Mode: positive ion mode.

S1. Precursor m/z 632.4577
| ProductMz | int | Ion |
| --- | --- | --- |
| 313.179 | 122 |  |
| 185.096 | 56 | C13H13O+ |
| 177.112 | 76 | C8H17O4+ |
| 157.159 | 37 |  |
| 133.086 | 326 |  |
| 117.091 | 50 | C6H13O2+ |
| 90.063 | 53 |  |
| 89.060 | 1000 | C4H9O2+ |
| 87.045 | 91 | C4H7O2+ |
| 74.097 | 148 |  |
| 73.065 | 92 | C4H9O+ |
| 71.086 | 411 | C5H11+ |
| 69.071 | 49 | C5H9+ |
| 57.071 | 313 | C4H9+ |
Call: Composition C30H66NO12+; not identified further. Likely class: Organooxygen compounds. Confidence 0.99. tR 451 s.

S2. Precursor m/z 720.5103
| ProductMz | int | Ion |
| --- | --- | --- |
| 498.276 | 43 |  |
| 177.112 | 70 | C8H17O4+ |
| 157.159 | 38 |  |
| 133.086 | 309 |  |
| 117.091 | 65 | C6H13O2+ |
| 90.063 | 52 |  |
| 89.060 | 1000 | C4H9O2+ |
| 87.045 | 131 | C4H7O2+ |
| 74.097 | 89 |  |
| 73.065 | 115 | C4H9O+ |
| 72.089 | 30 |  |
| 71.086 | 390 | C5H11+ |
| 69.071 | 46 | C5H9+ |
| 57.071 | 297 | C4H9+ |
Call: C34H74NO14+; most likely C34H70O14 as [M+NH4]+. No structure assigned. Likely class: Organooxygen compounds. Confidence 0.92. tR 452 s.
Structure candidates for C34H70O14 [M+NH4]+, most likely first: CCCCCCCCOCCOCCOCCOCCOCCOCCOCCOCCOCCOCCOCCOCCOCCO, p=0.43; other, p=0.57

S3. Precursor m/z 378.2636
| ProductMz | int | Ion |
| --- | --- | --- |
| 225.164 | 128 |  |
| 141.091 | 154 | C8H13O2+ |
| 133.101 | 113 |  |
| 121.101 | 125 |  |
| 119.086 | 134 | C9H11+ |
| 107.086 | 131 | C8H11+ |
| 99.044 | 1000 | C5H7O2+ |
| 95.086 | 167 | C7H11+ |
| 93.070 | 229 | C7H9+ |
| 85.065 | 139 | C5H9O+ |
| 81.070 | 189 | C6H9+ |
| 74.097 | 837 |  |
| 71.050 | 197 | C4H7O+ |
| 60.045 | 119 |  |
Call: Composition C22H36NO4+; not identified further. Confidence 1.00. tR 453 s.

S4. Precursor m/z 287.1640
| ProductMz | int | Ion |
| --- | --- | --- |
| 287.164 | 250 | precursor |
| 241.159 | 96 | C17H21O+ (CH2O2 lost) |
| 185.096 | 176 | C13H13O+ |
| 171.080 | 140 | C12H11O+ |
| 160.084 | 126 |  |
| 159.080 | 1000 | C11H11O+ |
| 145.101 | 68 |  |
| 131.086 | 50 |  |
| 121.101 | 52 |  |
| 119.086 | 52 | C9H11+ |
| 109.102 | 61 | C8H13+ |
| 107.086 | 70 | C8H11+ |
| 95.086 | 67 | C7H11+ |
| 81.070 | 69 | C6H9+ |
Call: C18H23O3+; most likely C18H22O3 as [M+H]+. No structure assigned. Likely class: Prenol lipids. Confidence 0.94. tR 454 s.
Structure candidates for C18H22O3 [M+H]+, most likely first: Cc1ccc2c(c1)C(=O)CC1C(C)(C(=O)O)CCCC21C, p=0.20; Cc1ccc2c(c1)C1(C)CCCC(C)(C(=O)O)C1CC2=O (in silico), p=0.03; other, p=0.77

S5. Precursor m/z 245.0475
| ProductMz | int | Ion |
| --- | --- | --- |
| 245.047 | 1000 | precursor |
| 234.114 | 7 |  |
| 229.034 | 41 |  |
| 228.040 | 20 |  |
| 227.037 | 127 | C13H8ClN2+ (H2O lost) |
| 221.030 | 6 |  |
| 219.032 | 16 | C11H8ClN2O+ (C2H2 lost) |
| 205.034 | 30 |  |
| 204.041 | 11 |  |
| 203.037 | 96 | C11H8ClN2+ (C2H2O lost) |
| 192.068 | 8 |  |
| 135.080 | 6 |  |
| 123.044 | 19 |  |
| 107.086 | 6 |  |
Call: C13H10ClN2O+; most likely C13H9ClN2O as [M+H]+. No structure assigned. Confidence 0.99. tR 454 s.
Structure candidates for C13H9ClN2O [M+H]+, most likely first: 1-(7-chloro-9H-pyrido[3,4-b]indol-1-yl)ethanone, CC(=O)c1nccc2c1[nH]c1cc(Cl)ccc12, p=0.09; CC(=O)c1nccc2c1[nH]c1ccc(Cl)cc12 (in silico), p=0.04; CC(=O)c1nccc2c1[nH]c1c(Cl)cccc12 (in silico), p=0.03; other, p=0.84

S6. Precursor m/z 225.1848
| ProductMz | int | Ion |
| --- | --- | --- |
| 183.117 | 436 |  |
| 171.081 | 405 |  |
| 169.101 | 368 |  |
| 109.101 | 448 | C8H13+ |
| 107.086 | 396 | C8H11+ |
| 95.086 | 1000 | C7H11+ |
| 93.070 | 370 | C7H9+ |
| 91.055 | 414 | C7H7+ |
| 83.086 | 618 | C6H11+ |
| 81.070 | 988 | C6H9+ |
| 69.070 | 885 | C5H9+ |
| 67.055 | 525 | C5H7+ |
| 57.071 | 521 | C4H9+ |
| 55.055 | 514 | C4H7+ |
Call: Composition C14H25O2+; not identified further. Confidence 0.99. tR 455 s.

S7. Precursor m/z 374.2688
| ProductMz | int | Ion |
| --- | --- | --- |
| 341.172 | 176 |  |
| 149.096 | 37 |  |
| 133.101 | 38 |  |
| 121.101 | 41 |  |
| 119.086 | 41 | C9H11+ |
| 109.101 | 31 |  |
| 107.086 | 47 | C8H11+ |
| 95.086 | 44 | C7H11+ |
| 93.070 | 30 |  |
| 81.070 | 39 |  |
| 75.100 | 49 |  |
| 74.097 | 1000 | C4H12N+ |
| 57.071 | 105 | C4H9+ |
Call: Composition C23H36NO3+; not identified further. Confidence 1.00. tR 456 s.

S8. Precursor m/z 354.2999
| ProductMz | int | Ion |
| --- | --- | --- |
| 339.193 | 179 |  |
| 313.214 | 107 |  |
| 295.201 | 51 |  |
| 175.111 | 33 |  |
| 133.101 | 32 |  |
| 121.101 | 31 |  |
| 109.102 | 44 | C8H13+ |
| 107.086 | 50 | C8H11+ |
| 95.086 | 56 | C7H11+ |
| 93.070 | 38 |  |
| 81.070 | 58 | C6H9+ |
| 75.100 | 45 |  |
| 74.097 | 1000 |  |
| 57.071 | 125 | C4H9+ |
Call: Composition C21H40NO3+; not identified further. Confidence 1.00. tR 459 s.

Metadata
Source given for the study: environmental samples
Acquired on: Q Exactive HF
Preparation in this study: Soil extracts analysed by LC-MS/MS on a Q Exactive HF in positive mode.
Method: positive mode LC-MS/MS, Q Exactive HF
Material: forest soil
Setting: forest
Project: Tuebingen Forest Soil Meta-Metabolome
Keywords: Soil, Meta-Metabolome
